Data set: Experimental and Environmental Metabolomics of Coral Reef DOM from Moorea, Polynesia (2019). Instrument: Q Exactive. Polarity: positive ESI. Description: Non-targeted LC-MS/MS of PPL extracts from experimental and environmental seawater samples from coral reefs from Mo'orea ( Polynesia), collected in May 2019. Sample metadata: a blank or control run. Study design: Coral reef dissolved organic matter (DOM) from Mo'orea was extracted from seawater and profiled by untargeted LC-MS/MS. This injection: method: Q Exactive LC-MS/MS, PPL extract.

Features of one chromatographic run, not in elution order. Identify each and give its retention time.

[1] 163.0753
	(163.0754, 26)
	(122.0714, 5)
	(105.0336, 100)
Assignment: Likely formula C10H10O2 ([M+H]+, ion C10H11O2+). Elutes at 10.5 min.
Structure candidates for C10H10O2 [M+H]+, most likely first: 0.44 Benzoylacetone, CC(=O)CC(=O)c1ccccc1; 0.13 Allyl benzoate, C=CCOC(=O)c1ccccc1; 0.05 1-ethyl-3-phenyl-2,4-dioxabicyclo[1.1.0]butane, CCC12OC1(c1ccccc1)O2; 0.38 something else
Annotated peaks: m/z 105.0336 C7H5O+; m/z 163.0754 precursor

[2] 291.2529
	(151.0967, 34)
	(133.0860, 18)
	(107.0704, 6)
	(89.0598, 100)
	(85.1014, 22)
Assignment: Ion formula C16H35O4+; adduct and structure open. Likely class: Organooxygen compounds. Elutes at 10.5 min.
Annotated peaks: m/z 85.1014 C6H13+; m/z 107.0704 C4H11O3+; m/z 151.0967 C6H15O4+

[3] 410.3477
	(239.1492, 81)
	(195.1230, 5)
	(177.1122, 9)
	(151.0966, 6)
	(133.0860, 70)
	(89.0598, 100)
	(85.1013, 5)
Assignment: Likely formula C21H44O6 ([M+NH4]+, ion C21H48NO6+). Likely class: Organooxygen compounds. Elutes at 10.7 min.
Structure candidates for C21H44O6 [M+NH4]+, most likely first: 0.43 2-[2-[2-[2-(2-undecoxyethoxy)ethoxy]ethoxy]ethoxy]ethanol, CCCCCCCCCCCOCCOCCOCCOCCOCCO; 0.19 CCCCCCCCCC(C)OCCOCCOCCOCCOCCO; 0.06 CCCCCCCCC(CC)OCCOCCOCCOCCOCCO; 0.32 something else
Annotated peaks: m/z 85.1013 C6H13+; m/z 151.0966 C6H15O4+; m/z 195.1230 C8H19O5+; m/z 239.1492 C10H23O6+

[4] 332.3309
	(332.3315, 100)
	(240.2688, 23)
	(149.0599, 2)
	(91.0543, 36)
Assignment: Ion formula C23H42N+; adduct and structure open. Likely class: Benzene and substituted derivatives. Elutes at 10.2 min.
Annotated peaks: m/z 91.0543 C7H7+; m/z 240.2688 C16H34N+; m/z 332.3315 precursor

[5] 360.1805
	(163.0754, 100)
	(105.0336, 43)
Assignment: Ion formula C20H26NO5+; adduct and structure open. Elutes at 10.5 min.
Annotated peaks: m/z 105.0336 C7H5O+; m/z 163.0754 C10H11O2+

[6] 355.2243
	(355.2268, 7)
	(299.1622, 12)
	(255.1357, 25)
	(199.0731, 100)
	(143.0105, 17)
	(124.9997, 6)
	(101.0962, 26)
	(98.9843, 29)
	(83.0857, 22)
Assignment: Likely formula C16H35O6P ([M+H]+, ion C16H36O6P+). Likely class: Organic phosphoric acids and derivatives. Elutes at 10.4 min.
Structure candidates for C16H35O6P [M+H]+, most likely first: 0.22 CCCCOCCOP(=O)(OCCCC)OCCOCCCC (in silico); 0.78 something else
Annotated peaks: m/z 83.0857 C6H11+; m/z 98.9843 H4O4P+; m/z 101.0962 C6H13O+; m/z 124.9997 C2H6O4P+; m/z 143.0105 C2H8O5P+; m/z 199.0731 C6H16O5P+; m/z 255.1357 C10H24O5P+; m/z 299.1622 C12H28O6P+; m/z 355.2268 precursor

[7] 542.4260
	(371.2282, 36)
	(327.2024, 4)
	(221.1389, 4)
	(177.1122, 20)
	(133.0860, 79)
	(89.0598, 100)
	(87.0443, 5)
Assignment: Likely formula C27H56O9 ([M+NH4]+, ion C27H60NO9+). Likely class: Organooxygen compounds. Elutes at 10.6 min.
Structure candidates for C27H56O9 [M+NH4]+, most likely first: 0.18 CCCCCCCCCCCOCCOCCOCCOCCOCCOCCOCCOCCO; 0.10 CCCCCCCCCC(C)OCCOCCOCCOCCOCCOCCOCCOCCO (in silico); 0.04 CCCCCCCCC(CC)OCCOCCOCCOCCOCCOCCOCCOCCO (in silico); 0.68 something else
Annotated peaks: m/z 87.0443 C4H7O2+; m/z 89.0598 C4H9O2+; m/z 133.0860 C6H13O3+; m/z 177.1122 C8H17O4+; m/z 221.1389 C10H21O5+; m/z 327.2024 C14H31O8+; m/z 371.2282 C16H35O9+

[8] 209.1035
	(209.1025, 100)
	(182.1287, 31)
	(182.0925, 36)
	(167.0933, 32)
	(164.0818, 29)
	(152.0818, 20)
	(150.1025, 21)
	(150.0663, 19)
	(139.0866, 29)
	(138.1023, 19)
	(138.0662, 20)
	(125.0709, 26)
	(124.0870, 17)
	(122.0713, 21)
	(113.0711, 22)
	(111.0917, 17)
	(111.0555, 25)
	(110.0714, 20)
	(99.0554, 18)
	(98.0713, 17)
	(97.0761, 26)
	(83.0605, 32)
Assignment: Ion formula probably C9H13N4O2+. Another ion of the same compound would help confirm this. Elutes at 0.5 min.
Annotated peaks: m/z 83.0605 C4H7N2+; m/z 97.0761 C5H9N2+; m/z 98.0713 C4H8N3+; m/z 99.0554 C4H7N2O+; m/z 110.0714 C5H8N3+; m/z 111.0555 C5H7N2O+; m/z 111.0917 C6H11N2+; m/z 113.0711 C5H9N2O+; m/z 122.0713 C6H8N3+; m/z 124.0870 C6H10N3+; m/z 125.0709 C6H9N2O+; m/z 138.0662 C6H8N3O+; m/z 138.1023 C7H12N3+; m/z 139.0866 C7H11N2O+; m/z 150.0663 C7H8N3O+; m/z 150.1025 C8H12N3+; m/z 152.0818 C7H10N3O+; m/z 164.0818 C8H10N3O+; m/z 167.0933 C7H11N4O+; m/z 182.0925 C8H12N3O2+; m/z 209.1025 precursor

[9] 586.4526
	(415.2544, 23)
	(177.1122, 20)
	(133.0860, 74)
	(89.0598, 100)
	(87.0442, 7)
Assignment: Likely formula C29H60O10 ([M+NH4]+, ion C29H64NO10+). Likely class: Organooxygen compounds. Elutes at 10.6 min.
Structure candidates for C29H60O10 [M+NH4]+, most likely first: 0.17 CCCCCCCCCCCOCCOCCOCCOCCOCCOCCOCCOCCOCCO; 0.05 CCCCCCCCCC(C)OCCOCCOCCOCCOCCOCCOCCOCCOCCO (in silico); 0.78 something else
Annotated peaks: m/z 87.0442 C4H7O2+; m/z 89.0598 C4H9O2+; m/z 133.0860 C6H13O3+; m/z 177.1122 C8H17O4+; m/z 415.2544 C18H39O10+

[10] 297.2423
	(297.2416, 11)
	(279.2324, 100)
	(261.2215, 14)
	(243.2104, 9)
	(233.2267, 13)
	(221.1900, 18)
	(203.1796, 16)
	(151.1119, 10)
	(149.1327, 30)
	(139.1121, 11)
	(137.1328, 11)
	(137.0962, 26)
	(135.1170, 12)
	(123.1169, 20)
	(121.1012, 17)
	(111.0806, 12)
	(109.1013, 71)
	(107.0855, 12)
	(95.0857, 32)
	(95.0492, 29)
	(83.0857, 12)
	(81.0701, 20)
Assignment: Likely formula C18H32O3 ([M+H]+, ion C18H33O3+). Elutes at 10.3 min.
Annotated peaks: m/z 81.0701 C6H9+; m/z 83.0857 C6H11+; m/z 95.0492 C6H7O+; m/z 95.0857 C7H11+; m/z 107.0855 C8H11+; m/z 109.1013 C8H13+; m/z 111.0806 C7H11O+; m/z 121.1012 C9H13+; m/z 123.1169 C9H15+; m/z 135.1170 C10H15+; m/z 137.0962 C9H13O+; m/z 137.1328 C10H17+; m/z 139.1121 C9H15O+; m/z 149.1327 C11H17+; m/z 151.1119 C10H15O+; m/z 203.1796 C15H23+; m/z 221.1900 C15H25O+; m/z 233.2267 C17H29+; m/z 243.2104 C18H27+; m/z 261.2215 C18H29O+; m/z 279.2324 C18H31O2+; m/z 297.2416 precursor

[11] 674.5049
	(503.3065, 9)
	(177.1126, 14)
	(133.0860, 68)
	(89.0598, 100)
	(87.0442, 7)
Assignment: Likely formula C33H68O12 ([M+NH4]+, ion C33H72NO12+). Likely class: Organooxygen compounds. Elutes at 10.6 min.
Structure candidates for C33H68O12 [M+NH4]+, most likely first: 0.26 CCCCCCCCCCCOCCOCCOCCOCCOCCOCCOCCOCCOCCOCCOCCO; 0.04 CCCCCCCCCC(C)OCCOCCOCCOCCOCCOCCOCCOCCOCCOCCOCCO (in silico); 0.70 something else
Annotated peaks: m/z 87.0442 C4H7O2+; m/z 89.0598 C4H9O2+; m/z 133.0860 C6H13O3+; m/z 177.1126 C8H17O4+; m/z 503.3065 C22H47O12+

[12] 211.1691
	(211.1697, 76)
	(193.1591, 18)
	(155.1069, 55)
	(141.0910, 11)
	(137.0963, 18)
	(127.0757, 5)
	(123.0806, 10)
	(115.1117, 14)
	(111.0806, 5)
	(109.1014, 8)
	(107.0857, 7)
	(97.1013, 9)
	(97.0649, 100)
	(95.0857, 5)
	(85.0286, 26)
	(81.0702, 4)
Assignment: Likely formula C13H22O2 ([M+H]+, ion C13H23O2+). Elutes at 10.0 min.
Structure candidates for C13H22O2 [M+H]+, most likely first: 0.22 2-heptyl-6-methyl-2,3-dihydropyran-4-one, CCCCCCCC1CC(=O)C=C(C)O1; 0.16 Cepanone, CCCCCCCCC1OC(C)=CC1=O; 0.62 something else
Annotated peaks: m/z 81.0702 C6H9+; m/z 85.0286 C4H5O2+; m/z 95.0857 C7H11+; m/z 97.0649 C6H9O+; m/z 97.1013 C7H13+; m/z 107.0857 C8H11+; m/z 109.1014 C8H13+; m/z 111.0806 C7H11O+; m/z 115.1117 C7H15O+; m/z 123.0806 C8H11O+; m/z 127.0757 C7H11O2+; m/z 137.0963 C9H13O+; m/z 141.0910 C8H13O2+; m/z 155.1069 C9H15O2+; m/z 193.1591 C13H21O+; m/z 211.1697 precursor

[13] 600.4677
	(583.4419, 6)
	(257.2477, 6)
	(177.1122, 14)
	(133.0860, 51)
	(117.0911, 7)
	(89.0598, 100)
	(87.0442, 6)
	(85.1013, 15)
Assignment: Ion formula C30H66NO10+; adduct and structure open. Likely class: Organooxygen compounds. Elutes at 10.1 min.
Annotated peaks: m/z 85.1013 C6H13+; m/z 87.0442 C4H7O2+; m/z 89.0598 C4H9O2+; m/z 117.0911 C6H13O2+; m/z 133.0860 C6H13O3+; m/z 177.1122 C8H17O4+; m/z 257.2477 C16H33O2+; m/z 583.4419 C30H63O10+

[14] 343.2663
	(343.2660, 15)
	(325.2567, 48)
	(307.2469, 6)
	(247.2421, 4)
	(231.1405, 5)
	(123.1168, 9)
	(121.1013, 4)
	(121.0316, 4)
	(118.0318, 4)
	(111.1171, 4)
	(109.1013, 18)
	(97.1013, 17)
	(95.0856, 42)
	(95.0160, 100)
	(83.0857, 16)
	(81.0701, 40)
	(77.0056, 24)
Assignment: Ion formula probably C20H39O2S+. Elutes at 9.9 min.
Annotated peaks: m/z 77.0056 C2H5OS+; m/z 81.0701 C6H9+; m/z 83.0857 C6H11+; m/z 95.0160 C2H7O2S+; m/z 95.0856 C7H11+; m/z 97.1013 C7H13+; m/z 109.1013 C8H13+; m/z 111.1171 C8H15+; m/z 121.0316 C4H9O2S+; m/z 121.1013 C9H13+; m/z 123.1168 C9H15+; m/z 247.2421 C18H31+; m/z 325.2567 C20H37OS+; m/z 343.2660 precursor

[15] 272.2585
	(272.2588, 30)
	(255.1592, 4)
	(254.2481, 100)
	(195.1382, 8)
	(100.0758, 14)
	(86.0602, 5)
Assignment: Likely formula C16H33NO2 ([M+H]+, ion C16H34NO2+). Elutes at 8.7 min.
Structure candidates for C16H33NO2 [M+H]+, most likely first: 0.11 CCCCCCCCCCCCN1CCOC(O)C1 (in silico); 0.89 something else
Annotated peaks: m/z 86.0602 C4H8NO+; m/z 100.0758 C5H10NO+; m/z 254.2481 C16H32NO+; m/z 272.2588 precursor

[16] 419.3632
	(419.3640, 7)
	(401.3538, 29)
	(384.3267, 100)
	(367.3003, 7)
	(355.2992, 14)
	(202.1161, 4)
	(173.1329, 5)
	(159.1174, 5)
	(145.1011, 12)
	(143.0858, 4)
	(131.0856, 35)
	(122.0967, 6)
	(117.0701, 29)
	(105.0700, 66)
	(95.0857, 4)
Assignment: Likely formula C26H46N2O2 ([M+H]+, ion C26H47N2O2+). Elutes at 9.4 min.
Annotated peaks: m/z 95.0857 C7H11+; m/z 105.0700 C8H9+; m/z 117.0701 C9H9+; m/z 122.0967 C8H12N+; m/z 131.0856 C10H11+; m/z 143.0858 C11H11+; m/z 145.1011 C11H13+; m/z 159.1174 C12H15+; m/z 173.1329 C13H17+; m/z 355.2992 C25H39O+; m/z 384.3267 C26H42NO+; m/z 401.3538 C26H45N2O+; m/z 419.3640 precursor

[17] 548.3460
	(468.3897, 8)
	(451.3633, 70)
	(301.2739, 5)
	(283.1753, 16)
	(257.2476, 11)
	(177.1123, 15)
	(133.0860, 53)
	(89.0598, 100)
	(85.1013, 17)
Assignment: Likely formula C24H50O10S ([M+NH4]+, ion C24H54NO10S+). Likely class: Organic sulfuric acids and derivatives. Elutes at 9.9 min.
Structure candidates for C24H50O10S [M+NH4]+, most likely first: 0.30 CCCCCCCCCCCCOCCOCCOCCOCCOCCOCCOS(=O)(=O)O; 0.70 something else
Annotated peaks: m/z 85.1013 C6H13+; m/z 89.0598 C4H9O2+; m/z 133.0860 C6H13O3+; m/z 177.1123 C8H17O4+; m/z 257.2476 C16H33O2+; m/z 283.1753 C12H27O7+; m/z 301.2739 C18H37O3+; m/z 451.3633 C24H51O7+

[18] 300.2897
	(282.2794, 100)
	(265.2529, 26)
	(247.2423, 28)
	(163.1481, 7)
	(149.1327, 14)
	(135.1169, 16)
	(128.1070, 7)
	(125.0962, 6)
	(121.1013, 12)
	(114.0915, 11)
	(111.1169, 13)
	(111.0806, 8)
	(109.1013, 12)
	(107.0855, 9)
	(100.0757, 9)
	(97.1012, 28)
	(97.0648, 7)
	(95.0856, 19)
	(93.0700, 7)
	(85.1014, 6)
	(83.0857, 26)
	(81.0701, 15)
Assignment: Ion formula C18H38NO2+; adduct and structure open. Elutes at 10.3 min.
Annotated peaks: m/z 81.0701 C6H9+; m/z 83.0857 C6H11+; m/z 85.1014 C6H13+; m/z 93.0700 C7H9+; m/z 95.0856 C7H11+; m/z 97.0648 C6H9O+; m/z 97.1012 C7H13+; m/z 100.0757 C5H10NO+; m/z 107.0855 C8H11+; m/z 109.1013 C8H13+; m/z 111.0806 C7H11O+; m/z 111.1169 C8H15+; m/z 114.0915 C6H12NO+; m/z 121.1013 C9H13+; m/z 125.0962 C8H13O+; m/z 128.1070 C7H14NO+; m/z 135.1169 C10H15+; m/z 149.1327 C11H17+; m/z 163.1481 C12H19+; m/z 247.2423 C18H31+; m/z 265.2529 C18H33O+; m/z 282.2794 C18H36NO+

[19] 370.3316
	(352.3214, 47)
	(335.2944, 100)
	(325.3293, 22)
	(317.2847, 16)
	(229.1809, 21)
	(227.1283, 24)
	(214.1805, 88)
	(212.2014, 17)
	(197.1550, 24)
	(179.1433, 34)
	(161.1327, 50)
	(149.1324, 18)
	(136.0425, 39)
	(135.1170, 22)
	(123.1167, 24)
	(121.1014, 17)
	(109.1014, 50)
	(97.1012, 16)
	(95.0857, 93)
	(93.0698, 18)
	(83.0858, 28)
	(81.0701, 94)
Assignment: Ion formula C22H44NO3+; adduct and structure open. Elutes at 10.5 min.
Annotated peaks: m/z 81.0701 C6H9+; m/z 83.0858 C6H11+; m/z 93.0698 C7H9+; m/z 95.0857 C7H11+; m/z 97.1012 C7H13+; m/z 109.1014 C8H13+; m/z 121.1014 C9H13+; m/z 123.1167 C9H15+; m/z 135.1170 C10H15+; m/z 149.1324 C11H17+; m/z 161.1327 C12H17+; m/z 179.1433 C12H19O+; m/z 212.2014 C13H26NO+; m/z 214.1805 C12H24NO2+; m/z 229.1809 C13H25O3+; m/z 317.2847 C22H37O+; m/z 335.2944 C22H39O2+; m/z 352.3214 C22H42NO2+

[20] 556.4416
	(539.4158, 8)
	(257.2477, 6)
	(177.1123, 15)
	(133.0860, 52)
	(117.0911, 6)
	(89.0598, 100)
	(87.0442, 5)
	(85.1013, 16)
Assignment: Ion formula C28H62NO9+; adduct and structure open. Likely class: Organooxygen compounds. Elutes at 10.0 min.
Annotated peaks: m/z 85.1013 C6H13+; m/z 87.0442 C4H7O2+; m/z 89.0598 C4H9O2+; m/z 117.0911 C6H13O2+; m/z 133.0860 C6H13O3+; m/z 177.1123 C8H17O4+; m/z 257.2477 C16H33O2+; m/z 539.4158 C28H59O9+

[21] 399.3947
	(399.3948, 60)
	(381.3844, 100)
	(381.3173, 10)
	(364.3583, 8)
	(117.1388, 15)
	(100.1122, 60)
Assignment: Likely formula C24H50N2O2 ([M+H]+, ion C24H51N2O2+). Likely class: Fatty Acyls. Elutes at 9.3 min.
Structure candidates for C24H50N2O2 [M+H]+, most likely first: 0.30 N-(6-aminohexyl)-12-hydroxyoctadecanamide, CCCCCCC(O)CCCCCCCCCCC(=O)NCCCCCCN; 0.04 CCCCCCCCCCCCCCCC(O)CC(=O)NCCCCCCN (in silico); 0.03 CCCCCCCCC(O)CCCCCCCCC(=O)NCCCCCCN (in silico); 0.63 something else
Annotated peaks: m/z 100.1122 C6H14N+; m/z 117.1388 C6H17N2+; m/z 364.3583 C24H46NO+; m/z 381.3844 C24H49N2O+; m/z 399.3948 precursor
